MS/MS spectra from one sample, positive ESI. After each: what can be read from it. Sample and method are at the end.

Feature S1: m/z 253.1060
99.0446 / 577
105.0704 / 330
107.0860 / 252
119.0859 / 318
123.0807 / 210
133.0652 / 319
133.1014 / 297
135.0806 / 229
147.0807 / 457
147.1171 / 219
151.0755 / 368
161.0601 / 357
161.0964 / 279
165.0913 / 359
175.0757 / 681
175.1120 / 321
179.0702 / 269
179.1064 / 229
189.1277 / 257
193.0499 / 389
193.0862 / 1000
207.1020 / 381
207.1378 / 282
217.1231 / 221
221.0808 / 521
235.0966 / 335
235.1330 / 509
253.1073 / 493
The ion is C13H17O5+. tR 222 s.
Annotated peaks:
  253.1073 = C13H17O5+ precursor
  235.0966 = C13H15O4+ (loss of H2O)
  221.0808 = C12H13O4+ (loss of CH4O)
  207.1020 = C12H15O3+ (loss of CH2O2)
  193.0862 = C11H13O3+ (loss of C2H4O2)
  193.0499 = C10H9O4+ (loss of C3H8O)
  179.1064 = C11H15O2+ (loss of C2H2O3)
  179.0702 = C10H11O3+ (loss of C3H6O2)
  175.1120 = C12H15O+ (loss of CH2O4)
  175.0757 = C11H11O2+ (loss of C2H6O3)
  165.0913 = C10H13O2+ (loss of C3H4O3)
  161.0964 = C11H13O+ (loss of C2H4O4)
  161.0601 = C10H9O2+ (loss of C3H8O3)
  151.0755 = C9H11O2+
  147.1171 = C11H15+
  147.0807 = C10H11O+
  135.0806 = C9H11O+
  133.1014 = C10H13+
  133.0652 = C9H9O+
  123.0807 = C8H11O+
  119.0859 = C9H11+
  107.0860 = C8H11+
  105.0704 = C8H9+
  99.0446 = C5H7O2+

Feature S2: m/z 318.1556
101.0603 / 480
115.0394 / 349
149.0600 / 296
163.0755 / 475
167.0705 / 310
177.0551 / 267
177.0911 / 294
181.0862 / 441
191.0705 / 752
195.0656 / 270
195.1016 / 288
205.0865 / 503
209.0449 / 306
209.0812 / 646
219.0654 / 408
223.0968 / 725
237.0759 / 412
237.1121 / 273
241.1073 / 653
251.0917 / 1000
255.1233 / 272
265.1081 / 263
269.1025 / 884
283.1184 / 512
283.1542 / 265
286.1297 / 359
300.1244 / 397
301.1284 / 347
The ion is C14H24NO7+. tR 227 s.
Annotated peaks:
  301.1284 = C14H21O7+ (loss of NH3)
  286.1297 = C13H20NO6+ (loss of CH4O)
  283.1184 = C14H19O6+ (loss of H2O + NH3)
  269.1025 = C13H17O6+ (loss of CH7NO)
  265.1081 = C14H17O5+ (loss of 2 H2O + NH3)
  255.1233 = C13H19O5+ (loss of CH5NO2)
  251.0917 = C13H15O5+ (loss of CH9NO2)
  241.1073 = C12H17O5+ (loss of C2H7NO2)
  237.1121 = C13H17O4+ (loss of CH7NO3)
  237.0759 = C12H13O5+ (loss of C2H11NO2)
  223.0968 = C12H15O4+ (loss of C2H9NO3)
  219.0654 = C12H11O4+ (loss of C2H13NO3)
  209.0812 = C11H13O4+
  205.0865 = C12H13O3+
  195.1016 = C11H15O3+
  191.0705 = C11H11O3+
  181.0862 = C10H13O3+
  177.0911 = C11H13O2+
  167.0705 = C9H11O3+
  163.0755 = C10H11O2+
  149.0600 = C9H9O2+
  115.0394 = C5H7O3+
  101.0603 = C5H9O2+

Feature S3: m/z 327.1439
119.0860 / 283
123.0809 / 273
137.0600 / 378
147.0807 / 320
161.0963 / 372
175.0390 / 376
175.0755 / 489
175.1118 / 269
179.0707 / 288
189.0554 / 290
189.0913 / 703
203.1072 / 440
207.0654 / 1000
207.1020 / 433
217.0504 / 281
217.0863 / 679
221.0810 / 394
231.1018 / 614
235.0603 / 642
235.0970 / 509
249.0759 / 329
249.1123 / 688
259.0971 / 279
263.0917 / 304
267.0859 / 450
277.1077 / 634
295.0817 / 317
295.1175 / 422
Likely formula C16H22O7 ([M+H]+, ion C16H23O7+). tR 237 s.
Annotated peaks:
  295.1175 = C15H19O6+ (loss of CH4O)
  277.1077 = C15H17O5+ (loss of CH6O2)
  267.0859 = C13H15O6+ (loss of C3H8O)
  263.0917 = C14H15O5+ (loss of C2H8O2)
  259.0971 = C15H15O4+ (loss of CH8O3)
  249.1123 = C14H17O4+ (loss of C2H6O3)
  249.0759 = C13H13O5+ (loss of C3H10O2)
  235.0970 = C13H15O4+ (loss of C3H8O3)
  231.1018 = C14H15O3+ (loss of C2H8O4)
  221.0810 = C12H13O4+
  217.0863 = C13H13O3+
  207.1020 = C12H15O3+
  207.0654 = C11H11O4+
  203.1072 = C13H15O2+
  189.0913 = C12H13O2+
  179.0707 = C10H11O3+
  175.1118 = C12H15O+
  175.0755 = C11H11O2+
  175.0390 = C10H7O3+
  161.0963 = C11H13O+
  147.0807 = C10H11O+
  137.0600 = C8H9O2+
  123.0809 = C8H11O+
  119.0860 = C9H11+
Structure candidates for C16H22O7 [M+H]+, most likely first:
  Boletunone A, COCC1=CCC2(C)C(O)C3C(C)COC(=O)C3OC2(O)C1=O 7%
  COCC1=CCC2(C(O)C1=O)C1C(C)COC(=O)C1OC2(C)O 3%
  not listed 90%

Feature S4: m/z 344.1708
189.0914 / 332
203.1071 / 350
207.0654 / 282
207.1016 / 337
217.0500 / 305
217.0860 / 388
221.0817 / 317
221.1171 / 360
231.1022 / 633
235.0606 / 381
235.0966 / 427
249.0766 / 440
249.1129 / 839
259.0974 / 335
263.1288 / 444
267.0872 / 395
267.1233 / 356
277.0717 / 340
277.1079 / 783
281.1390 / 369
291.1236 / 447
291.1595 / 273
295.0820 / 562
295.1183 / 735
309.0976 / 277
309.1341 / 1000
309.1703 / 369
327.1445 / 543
Likely formula C16H22O7 ([M+NH4]+, ion C16H26NO7+). tR 230 s.
Annotated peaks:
  327.1445 = C16H23O7+ (loss of NH3)
  309.1341 = C16H21O6+ (loss of H2O + NH3)
  295.1183 = C15H19O6+ (loss of CH7NO)
  291.1236 = C16H19O5+ (loss of 2 H2O + NH3)
  281.1390 = C15H21O5+ (loss of CH5NO2)
  277.1079 = C15H17O5+ (loss of CH9NO2)
  267.1233 = C14H19O5+ (loss of C2H7NO2)
  267.0872 = C13H15O6+ (loss of C3H11NO)
  263.1288 = C15H19O4+ (loss of CH7NO3)
  259.0974 = C15H15O4+ (loss of CH11NO3)
  249.1129 = C14H17O4+ (loss of C2H9NO3)
  249.0766 = C13H13O5+ (loss of C3H13NO2)
  235.0966 = C13H15O4+
  231.1022 = C14H15O3+
  221.1171 = C13H17O3+
  217.0860 = C13H13O3+
  207.1016 = C12H15O3+
  203.1071 = C13H15O2+
  189.0914 = C12H13O2+

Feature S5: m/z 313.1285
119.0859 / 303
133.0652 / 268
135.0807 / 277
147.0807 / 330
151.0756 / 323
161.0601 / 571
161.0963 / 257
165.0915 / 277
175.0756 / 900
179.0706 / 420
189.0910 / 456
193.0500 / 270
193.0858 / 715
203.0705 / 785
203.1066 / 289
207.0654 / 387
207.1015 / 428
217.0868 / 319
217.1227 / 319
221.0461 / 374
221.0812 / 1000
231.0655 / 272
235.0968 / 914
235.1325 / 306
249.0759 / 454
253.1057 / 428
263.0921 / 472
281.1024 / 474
Likely formula C15H20O7 ([M+H]+, ion C15H21O7+). tR 231 s.
Annotated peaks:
  281.1024 = C14H17O6+ (loss of CH4O)
  263.0921 = C14H15O5+ (loss of CH6O2)
  249.0759 = C13H13O5+ (loss of C2H8O2)
  235.1325 = C14H19O3+ (loss of CH2O4)
  235.0968 = C13H15O4+ (loss of C2H6O3)
  231.0655 = C13H11O4+ (loss of C2H10O3)
  221.0812 = C12H13O4+ (loss of C3H8O3)
  217.1227 = C14H17O2+ (loss of CH4O5)
  217.0868 = C13H13O3+ (loss of C2H8O4)
  207.1015 = C12H15O3+
  207.0654 = C11H11O4+
  203.1066 = C13H15O2+
  203.0705 = C12H11O3+
  193.0858 = C11H13O3+
  193.0500 = C10H9O4+
  189.0910 = C12H13O2+
  179.0706 = C10H11O3+
  175.0756 = C11H11O2+
  165.0915 = C10H13O2+
  161.0963 = C11H13O+
  161.0601 = C10H9O2+
  151.0756 = C9H11O2+
  147.0807 = C10H11O+
  135.0807 = C9H11O+
  133.0652 = C9H9O+
  119.0859 = C9H11+

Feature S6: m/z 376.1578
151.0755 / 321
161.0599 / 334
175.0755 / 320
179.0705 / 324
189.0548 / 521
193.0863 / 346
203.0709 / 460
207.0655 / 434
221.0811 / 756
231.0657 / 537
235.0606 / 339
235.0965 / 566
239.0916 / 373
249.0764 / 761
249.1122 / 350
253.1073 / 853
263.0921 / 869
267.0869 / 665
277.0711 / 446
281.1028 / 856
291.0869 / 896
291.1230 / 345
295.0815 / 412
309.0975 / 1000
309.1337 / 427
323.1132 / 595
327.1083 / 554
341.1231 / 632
Likely formula C16H22O9 ([M+NH4]+, ion C16H26NO9+). tR 227 s.
Annotated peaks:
  341.1231 = C16H21O8+ (loss of H2O + NH3)
  327.1083 = C15H19O8+ (loss of CH7NO)
  323.1132 = C16H19O7+ (loss of 2 H2O + NH3)
  309.0975 = C15H17O7+ (loss of CH9NO2)
  295.0815 = C14H15O7+ (loss of C2H11NO2)
  291.0869 = C15H15O6+ (loss of CH11NO3)
  281.1028 = C14H17O6+ (loss of C2H9NO3)
  277.0711 = C14H13O6+ (loss of C2H13NO3)
  267.0869 = C13H15O6+
  263.0921 = C14H15O5+
  253.1073 = C13H17O5+
  249.1122 = C14H17O4+
  249.0764 = C13H13O5+
  239.0916 = C12H15O5+
  235.0965 = C13H15O4+
  231.0657 = C13H11O4+
  203.0709 = C12H11O3+
  193.0863 = C11H13O3+
  189.0548 = C11H9O3+
  179.0705 = C10H11O3+
  175.0755 = C11H11O2+
  161.0599 = C10H9O2+
  151.0755 = C9H11O2+

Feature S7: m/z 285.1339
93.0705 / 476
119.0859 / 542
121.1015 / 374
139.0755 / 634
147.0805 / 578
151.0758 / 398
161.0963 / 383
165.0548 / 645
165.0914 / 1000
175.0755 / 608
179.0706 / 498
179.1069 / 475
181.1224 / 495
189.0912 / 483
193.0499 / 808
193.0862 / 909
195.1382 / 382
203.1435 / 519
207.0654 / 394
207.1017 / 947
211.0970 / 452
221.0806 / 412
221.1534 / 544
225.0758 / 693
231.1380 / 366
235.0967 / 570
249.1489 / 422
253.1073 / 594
Likely formula C14H20O6 ([M+H]+, ion C14H21O6+). tR 231 s.
Annotated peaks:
  253.1073 = C13H17O5+ (loss of CH4O)
  235.0967 = C13H15O4+ (loss of CH6O2)
  225.0758 = C11H13O5+ (loss of C3H8O)
  221.0806 = C12H13O4+ (loss of C2H8O2)
  211.0970 = C11H15O4+ (loss of C3H6O2)
  207.1017 = C12H15O3+ (loss of C2H6O3)
  207.0654 = C11H11O4+ (loss of C3H10O2)
  195.1382 = C12H19O2+ (loss of C2H2O4)
  193.0862 = C11H13O3+ (loss of C3H8O3)
  189.0912 = C12H13O2+ (loss of C2H8O4)
  181.1224 = C11H17O2+
  179.1069 = C11H15O2+
  179.0706 = C10H11O3+
  175.0755 = C11H11O2+
  165.0914 = C10H13O2+
  165.0548 = C9H9O3+
  161.0963 = C11H13O+
  151.0758 = C9H11O2+
  147.0805 = C10H11O+
  139.0755 = C8H11O2+
  121.1015 = C9H13+
  119.0859 = C9H11+
  93.0705 = C7H9+

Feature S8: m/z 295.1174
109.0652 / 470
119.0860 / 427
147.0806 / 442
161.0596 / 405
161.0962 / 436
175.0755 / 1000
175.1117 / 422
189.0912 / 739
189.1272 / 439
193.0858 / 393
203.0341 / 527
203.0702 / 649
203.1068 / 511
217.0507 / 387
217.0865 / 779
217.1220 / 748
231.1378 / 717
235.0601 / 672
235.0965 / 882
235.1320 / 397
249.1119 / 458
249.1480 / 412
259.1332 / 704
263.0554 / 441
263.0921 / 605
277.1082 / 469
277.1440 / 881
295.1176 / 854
The ion is C15H19O6+. tR 226 s.
Annotated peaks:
  295.1176 = C15H19O6+ precursor
  277.1082 = C15H17O5+ (loss of H2O)
  263.0921 = C14H15O5+ (loss of CH4O)
  249.1119 = C14H17O4+ (loss of CH2O2)
  235.0965 = C13H15O4+ (loss of C2H4O2)
  235.0601 = C12H11O5+ (loss of C3H8O)
  217.1220 = C14H17O2+ (loss of CH2O4)
  217.0865 = C13H13O3+ (loss of C2H6O3)
  217.0507 = C12H9O4+ (loss of C3H10O2)
  203.1068 = C13H15O2+ (loss of C2H4O4)
  203.0702 = C12H11O3+ (loss of C3H8O3)
  193.0858 = C11H13O3+
  189.1272 = C13H17O+
  189.0912 = C12H13O2+
  175.1117 = C12H15O+
  175.0755 = C11H11O2+
  161.0962 = C11H13O+
  161.0596 = C10H9O2+
  147.0806 = C10H11O+
  119.0860 = C9H11+
  109.0652 = C7H9O+

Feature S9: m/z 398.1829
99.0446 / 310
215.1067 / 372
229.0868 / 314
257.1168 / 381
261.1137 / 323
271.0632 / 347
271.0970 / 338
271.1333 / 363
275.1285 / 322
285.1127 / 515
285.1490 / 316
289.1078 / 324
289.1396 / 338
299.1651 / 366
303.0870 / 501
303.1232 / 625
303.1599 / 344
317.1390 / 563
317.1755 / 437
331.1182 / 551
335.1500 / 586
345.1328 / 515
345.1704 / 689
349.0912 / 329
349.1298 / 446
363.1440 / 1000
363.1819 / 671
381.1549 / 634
Likely formula C19H24O8 ([M+NH4]+, ion C19H28NO8+). tR 234 s.
Annotated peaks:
  381.1549 = C19H25O8+ (loss of NH3)
  363.1440 = C19H23O7+ (loss of H2O + NH3)
  349.1298 = C18H21O7+ (loss of CH7NO)
  345.1328 = C19H21O6+ (loss of 2 H2O + NH3)
  335.1500 = C18H23O6+ (loss of CH5NO2)
  331.1182 = C18H19O6+ (loss of CH9NO2)
  317.1390 = C18H21O5+ (loss of CH7NO3)
  303.1599 = C18H23O4+ (loss of CH5NO4)
  303.1232 = C17H19O5+ (loss of C2H9NO3)
  303.0870 = C16H15O6+ (loss of C3H13NO2)
  289.1078 = C16H17O5+
  285.1490 = C18H21O3+
  285.1127 = C17H17O4+
  275.1285 = C16H19O4+
  271.1333 = C17H19O3+
  271.0970 = C16H15O4+
  261.1137 = C15H17O4+
  257.1168 = C16H17O3+
  215.1067 = C14H15O2+
  99.0446 = C5H7O2+

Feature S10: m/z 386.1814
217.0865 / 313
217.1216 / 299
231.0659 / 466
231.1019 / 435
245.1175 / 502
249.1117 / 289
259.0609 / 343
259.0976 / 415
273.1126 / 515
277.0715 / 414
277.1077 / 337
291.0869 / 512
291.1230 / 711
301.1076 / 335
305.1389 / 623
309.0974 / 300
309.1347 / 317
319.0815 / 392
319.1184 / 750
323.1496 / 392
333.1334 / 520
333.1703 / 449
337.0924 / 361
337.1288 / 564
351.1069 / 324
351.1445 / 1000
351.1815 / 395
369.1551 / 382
Likely formula C18H24O8 ([M+NH4]+, ion C18H28NO8+). tR 233 s.
Annotated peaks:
  369.1551 = C18H25O8+ (loss of NH3)
  351.1445 = C18H23O7+ (loss of H2O + NH3)
  337.1288 = C17H21O7+ (loss of CH7NO)
  333.1334 = C18H21O6+ (loss of 2 H2O + NH3)
  323.1496 = C17H23O6+ (loss of CH5NO2)
  319.1184 = C17H19O6+ (loss of CH9NO2)
  309.1347 = C16H21O6+ (loss of C2H7NO2)
  309.0974 = C15H17O7+ (loss of C3H11NO)
  305.1389 = C17H21O5+ (loss of CH7NO3)
  301.1076 = C17H17O5+ (loss of CH11NO3)
  291.1230 = C16H19O5+ (loss of C2H9NO3)
  291.0869 = C15H15O6+ (loss of C3H13NO2)
  277.1077 = C15H17O5+
  273.1126 = C16H17O4+
  259.0976 = C15H15O4+
  249.1117 = C14H17O4+
  245.1175 = C15H17O3+

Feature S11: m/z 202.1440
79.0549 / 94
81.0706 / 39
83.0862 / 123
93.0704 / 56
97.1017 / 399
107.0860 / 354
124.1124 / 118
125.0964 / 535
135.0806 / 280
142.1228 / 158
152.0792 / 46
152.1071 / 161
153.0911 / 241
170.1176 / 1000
Likely formula C10H19NO3 ([M+H]+, ion C10H20NO3+). tR 227 s.
Annotated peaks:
  170.1176 = C9H16NO2+ (loss of CH4O)
  153.0911 = C9H13O2+ (loss of CH7NO)
  152.1071 = C9H14NO+ (loss of CH6O2)
  142.1228 = C8H16NO+ (loss of C2H4O2)
  135.0806 = C9H11O+ (loss of CH9NO2)
  125.0964 = C8H13O+ (loss of C2H7NO2)
  124.1124 = C8H14N+ (loss of C2H6O3)
  107.0860 = C8H11+ (loss of C2H9NO3)
  97.1017 = C7H13+
  93.0704 = C7H9+
  83.0862 = C6H11+
  79.0549 = C6H7+
Structure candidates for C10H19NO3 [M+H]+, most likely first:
  methyl 9-amino-9-oxononanoate, COC(=O)CCCCCCCC(N)=O 42%
  10-amino-10-oxodecanoic acid, NC(=O)CCCCCCCCC(=O)O 3%
  8-amino-3,6-dimethyl-8-oxooctanoic acid, CC(CCC(C)CC(=O)O)CC(N)=O 3%
  not listed 52%

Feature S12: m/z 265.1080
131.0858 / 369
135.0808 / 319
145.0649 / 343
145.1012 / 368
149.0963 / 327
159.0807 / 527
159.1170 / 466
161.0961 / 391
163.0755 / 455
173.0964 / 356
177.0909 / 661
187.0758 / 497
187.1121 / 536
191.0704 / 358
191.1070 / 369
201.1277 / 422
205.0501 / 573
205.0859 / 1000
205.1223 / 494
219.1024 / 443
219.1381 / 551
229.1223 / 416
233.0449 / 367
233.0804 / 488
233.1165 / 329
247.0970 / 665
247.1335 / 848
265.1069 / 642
The ion is C14H17O5+. tR 236 s.
Annotated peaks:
  265.1069 = C14H17O5+ precursor
  247.0970 = C14H15O4+ (loss of H2O)
  233.0804 = C13H13O4+ (loss of CH4O)
  219.1024 = C13H15O3+ (loss of CH2O2)
  205.0859 = C12H13O3+ (loss of C2H4O2)
  205.0501 = C11H9O4+ (loss of C3H8O)
  191.1070 = C12H15O2+ (loss of C2H2O3)
  191.0704 = C11H11O3+ (loss of C3H6O2)
  187.1121 = C13H15O+ (loss of CH2O4)
  187.0758 = C12H11O2+ (loss of C2H6O3)
  177.0909 = C11H13O2+ (loss of C3H4O3)
  173.0964 = C12H13O+ (loss of C2H4O4)
  163.0755 = C10H11O2+
  161.0961 = C11H13O+
  159.1170 = C12H15+
  159.0807 = C11H11O+
  149.0963 = C10H13O+
  145.1012 = C11H13+
  145.0649 = C10H9O+
  135.0808 = C9H11O+
  131.0858 = C10H11+

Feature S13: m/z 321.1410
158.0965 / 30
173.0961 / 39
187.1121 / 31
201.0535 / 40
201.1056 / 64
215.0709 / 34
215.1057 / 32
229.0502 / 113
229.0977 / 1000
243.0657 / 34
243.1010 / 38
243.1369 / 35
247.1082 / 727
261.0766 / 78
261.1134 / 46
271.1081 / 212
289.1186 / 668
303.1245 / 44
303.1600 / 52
Unknown. tR 233 s.

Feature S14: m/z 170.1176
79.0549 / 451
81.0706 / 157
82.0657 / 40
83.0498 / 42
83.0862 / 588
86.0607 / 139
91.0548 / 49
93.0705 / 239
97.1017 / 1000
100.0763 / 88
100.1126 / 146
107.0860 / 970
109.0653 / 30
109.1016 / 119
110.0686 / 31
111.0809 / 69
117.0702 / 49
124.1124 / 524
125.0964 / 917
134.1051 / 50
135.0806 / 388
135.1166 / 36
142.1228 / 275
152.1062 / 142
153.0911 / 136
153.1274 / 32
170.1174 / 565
The ion is C9H16NO2+. Possibly formed in the source. May be an in-source fragment of S11. tR 227 s.
Annotated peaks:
  170.1174 = C9H16NO2+ precursor
  153.0911 = C9H13O2+ (loss of NH3)
  142.1228 = C8H16NO+ (loss of CO)
  135.0806 = C9H11O+ (loss of H2O + NH3)
  125.0964 = C8H13O+ (loss of CH3NO)
  124.1124 = C8H14N+ (loss of CH2O2)
  117.0702 = C9H9+ (loss of 2 H2O + NH3)
  111.0809 = C7H11O+ (loss of C2H5NO)
  109.1016 = C8H13+ (loss of CH3NO2)
  107.0860 = C8H11+ (loss of CH5NO2)
  100.1126 = C6H14N+ (loss of C3H2O2)
  100.0763 = C5H10NO+ (loss of C4H6O)
  97.1017 = C7H13+ (loss of C2H3NO2)
  93.0705 = C7H9+ (loss of C2H7NO2)
  91.0548 = C7H7+ (loss of C2H9NO2)
  86.0607 = C4H8NO+ (loss of C5H8O)
  83.0862 = C6H11+ (loss of C3H5NO2)
  83.0498 = C5H7O+ (loss of C4H9NO)
  82.0657 = C5H8N+ (loss of C4H8O2)
  81.0706 = C6H9+ (loss of C3H7NO2)
  79.0549 = C6H7+ (loss of C3H9NO2)

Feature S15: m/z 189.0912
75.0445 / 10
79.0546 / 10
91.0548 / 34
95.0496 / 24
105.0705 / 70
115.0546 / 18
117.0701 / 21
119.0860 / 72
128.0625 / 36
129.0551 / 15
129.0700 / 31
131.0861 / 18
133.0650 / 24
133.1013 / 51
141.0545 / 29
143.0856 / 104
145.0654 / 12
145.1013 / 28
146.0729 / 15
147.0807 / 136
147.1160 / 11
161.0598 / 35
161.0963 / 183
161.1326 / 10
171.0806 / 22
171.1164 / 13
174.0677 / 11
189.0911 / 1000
The ion is C12H13O2+. tR 229 s.
Annotated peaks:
  189.0911 = C12H13O2+ precursor
  171.0806 = C12H11O+ (loss of H2O)
  161.0963 = C11H13O+ (loss of CO)
  161.0598 = C10H9O2+ (loss of C2H4)
  147.0807 = C10H11O+ (loss of C2H2O)
  145.1013 = C11H13+ (loss of CO2)
  145.0654 = C10H9O+ (loss of C2H4O)
  143.0856 = C11H11+ (loss of CH2O2)
  133.1013 = C10H13+ (loss of C2O2)
  133.0650 = C9H9O+ (loss of C3H4O)
  131.0861 = C10H11+ (loss of C2H2O2)
  129.0700 = C10H9+ (loss of C2H4O2)
  128.0625 = C10H8+•
  119.0860 = C9H11+ (loss of C3H2O2)
  117.0701 = C9H9+ (loss of C3H4O2)
  115.0546 = C9H7+ (loss of C3H6O2)
  105.0705 = C8H9+ (loss of C4H4O2)
  95.0496 = C6H7O+ (loss of C6H6O)
  91.0548 = C7H7+ (loss of C5H6O2)
  79.0546 = C6H7+
  75.0445 = C3H7O2+

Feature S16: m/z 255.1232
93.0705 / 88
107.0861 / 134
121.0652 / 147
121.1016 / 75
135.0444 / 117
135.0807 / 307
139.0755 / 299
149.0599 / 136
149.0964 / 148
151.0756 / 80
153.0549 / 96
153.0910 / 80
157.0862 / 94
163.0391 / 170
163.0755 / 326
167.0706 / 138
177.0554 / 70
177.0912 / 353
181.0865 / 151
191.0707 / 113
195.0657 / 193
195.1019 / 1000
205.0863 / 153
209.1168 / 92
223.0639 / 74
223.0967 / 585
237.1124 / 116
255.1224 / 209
Likely formula C13H18O5 ([M+H]+, ion C13H19O5+). tR 236 s.
Annotated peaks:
  255.1224 = C13H19O5+ precursor
  237.1124 = C13H17O4+ (loss of H2O)
  223.0967 = C12H15O4+ (loss of CH4O)
  209.1168 = C12H17O3+ (loss of CH2O2)
  205.0863 = C12H13O3+ (loss of CH6O2)
  195.1019 = C11H15O3+ (loss of C2H4O2)
  195.0657 = C10H11O4+ (loss of C3H8O)
  191.0707 = C11H11O3+ (loss of C2H8O2)
  181.0865 = C10H13O3+ (loss of C3H6O2)
  177.0912 = C11H13O2+ (loss of C2H6O3)
  177.0554 = C10H9O3+ (loss of C3H10O2)
  167.0706 = C9H11O3+ (loss of C4H8O2)
  163.0755 = C10H11O2+ (loss of C3H8O3)
  157.0862 = C8H13O3+ (loss of C5H6O2)
  153.0910 = C9H13O2+
  153.0549 = C8H9O3+
  151.0756 = C9H11O2+
  149.0964 = C10H13O+
  149.0599 = C9H9O2+
  139.0755 = C8H11O2+
  135.0807 = C9H11O+
  135.0444 = C8H7O2+
  121.1016 = C9H13+
  121.0652 = C8H9O+
  107.0861 = C8H11+
  93.0705 = C7H9+

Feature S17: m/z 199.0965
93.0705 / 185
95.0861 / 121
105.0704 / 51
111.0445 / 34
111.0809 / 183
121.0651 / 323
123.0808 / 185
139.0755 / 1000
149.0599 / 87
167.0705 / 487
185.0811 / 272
Likely formula C10H14O4 ([M+H]+, ion C10H15O4+). tR 223 s.
Annotated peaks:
  185.0811 = C9H13O4+ (loss of CH2)
  167.0705 = C9H11O3+ (loss of CH4O)
  149.0599 = C9H9O2+ (loss of CH6O2)
  139.0755 = C8H11O2+ (loss of C2H4O2)
  123.0808 = C8H11O+ (loss of C2H4O3)
  121.0651 = C8H9O+ (loss of C2H6O3)
  111.0809 = C7H11O+ (loss of C3H4O3)
  105.0704 = C8H9+ (loss of C2H6O4)
  95.0861 = C7H11+
  93.0705 = C7H9+

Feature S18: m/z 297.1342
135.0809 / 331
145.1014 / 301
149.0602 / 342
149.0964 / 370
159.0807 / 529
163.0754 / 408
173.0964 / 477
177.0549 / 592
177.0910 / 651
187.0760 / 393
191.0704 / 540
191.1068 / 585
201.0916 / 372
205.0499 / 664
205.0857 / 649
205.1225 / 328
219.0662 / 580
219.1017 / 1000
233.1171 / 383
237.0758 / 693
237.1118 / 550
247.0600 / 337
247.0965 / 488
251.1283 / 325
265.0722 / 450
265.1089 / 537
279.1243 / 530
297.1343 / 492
The ion is C15H21O6+. tR 223 s.
Annotated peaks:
  297.1343 = C15H21O6+ precursor
  279.1243 = C15H19O5+ (loss of H2O)
  265.1089 = C14H17O5+ (loss of CH4O)
  251.1283 = C14H19O4+ (loss of CH2O2)
  247.0965 = C14H15O4+ (loss of CH6O2)
  237.1118 = C13H17O4+ (loss of C2H4O2)
  237.0758 = C12H13O5+ (loss of C3H8O)
  233.1171 = C14H17O3+ (loss of CH2O2 + H2O)
  219.1017 = C13H15O3+ (loss of C2H6O3)
  219.0662 = C12H11O4+ (loss of C3H10O2)
  205.1225 = C13H17O2+ (loss of C2H4O4)
  205.0857 = C12H13O3+ (loss of C3H8O3)
  201.0916 = C13H13O2+ (loss of C2H8O4)
  191.1068 = C12H15O2+
  191.0704 = C11H11O3+
  187.0760 = C12H11O2+
  177.0910 = C11H13O2+
  177.0549 = C10H9O3+
  173.0964 = C12H13O+
  163.0754 = C10H11O2+
  159.0807 = C11H11O+
  149.0964 = C10H13O+
  149.0602 = C9H9O2+
  145.1014 = C11H13+
  135.0809 = C9H11O+

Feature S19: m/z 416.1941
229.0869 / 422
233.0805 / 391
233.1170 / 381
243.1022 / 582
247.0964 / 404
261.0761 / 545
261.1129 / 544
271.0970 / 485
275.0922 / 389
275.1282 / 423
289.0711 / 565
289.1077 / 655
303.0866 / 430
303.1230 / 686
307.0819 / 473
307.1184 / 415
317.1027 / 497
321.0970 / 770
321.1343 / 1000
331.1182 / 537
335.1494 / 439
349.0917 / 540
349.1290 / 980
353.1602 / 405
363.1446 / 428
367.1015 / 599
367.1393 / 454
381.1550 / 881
Likely formula C19H26O9 ([M+NH4]+, ion C19H30NO9+). tR 234 s.
Annotated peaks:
  381.1550 = C19H25O8+ (loss of H2O + NH3)
  367.1393 = C18H23O8+ (loss of CH7NO)
  363.1446 = C19H23O7+ (loss of 2 H2O + NH3)
  353.1602 = C18H25O7+ (loss of CH5NO2)
  349.1290 = C18H21O7+ (loss of CH9NO2)
  335.1494 = C18H23O6+ (loss of CH7NO3)
  331.1182 = C18H19O6+ (loss of CH11NO3)
  321.1343 = C17H21O6+ (loss of C2H9NO3)
  321.0970 = C16H17O7+ (loss of C3H13NO2)
  317.1027 = C17H17O6+ (loss of C2H13NO3)
  307.1184 = C16H19O6+
  303.1230 = C17H19O5+
  303.0866 = C16H15O6+
  289.1077 = C16H17O5+
  275.1282 = C16H19O4+
  271.0970 = C16H15O4+
  233.1170 = C14H17O3+

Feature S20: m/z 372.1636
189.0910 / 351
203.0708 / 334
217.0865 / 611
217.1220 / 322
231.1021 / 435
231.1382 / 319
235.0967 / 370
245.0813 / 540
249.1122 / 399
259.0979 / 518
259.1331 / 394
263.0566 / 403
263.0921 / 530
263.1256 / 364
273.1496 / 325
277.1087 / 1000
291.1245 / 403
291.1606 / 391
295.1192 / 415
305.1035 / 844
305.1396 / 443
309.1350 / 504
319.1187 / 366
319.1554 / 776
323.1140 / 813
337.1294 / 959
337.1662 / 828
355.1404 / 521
Likely formula C17H22O8 ([M+NH4]+, ion C17H26NO8+). tR 233 s.
Annotated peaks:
  355.1404 = C17H23O8+ (loss of NH3)
  337.1294 = C17H21O7+ (loss of H2O + NH3)
  323.1140 = C16H19O7+ (loss of CH7NO)
  319.1187 = C17H19O6+ (loss of 2 H2O + NH3)
  309.1350 = C16H21O6+ (loss of CH5NO2)
  305.1035 = C16H17O6+ (loss of CH9NO2)
  295.1192 = C15H19O6+ (loss of C2H7NO2)
  291.1245 = C16H19O5+ (loss of CH7NO3)
  277.1087 = C15H17O5+ (loss of C2H9NO3)
  263.0921 = C14H15O5+
  259.1331 = C16H19O3+
  259.0979 = C15H15O4+
  249.1122 = C14H17O4+
  245.0813 = C14H13O4+
  235.0967 = C13H15O4+
  231.1382 = C15H19O2+
  231.1021 = C14H15O3+
  217.1220 = C14H17O2+
  203.0708 = C12H11O3+
  189.0910 = C12H13O2+

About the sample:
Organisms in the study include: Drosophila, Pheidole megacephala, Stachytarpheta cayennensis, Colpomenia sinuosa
Instrument: Q Exactive
Preparation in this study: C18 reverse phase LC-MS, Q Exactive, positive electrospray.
Latitude and longitude as deposited: 21.64 N, 158.06 W
Material: seawater dissolved organic matter
Method: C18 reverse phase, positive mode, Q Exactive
Extract: methanol (100%)
Title: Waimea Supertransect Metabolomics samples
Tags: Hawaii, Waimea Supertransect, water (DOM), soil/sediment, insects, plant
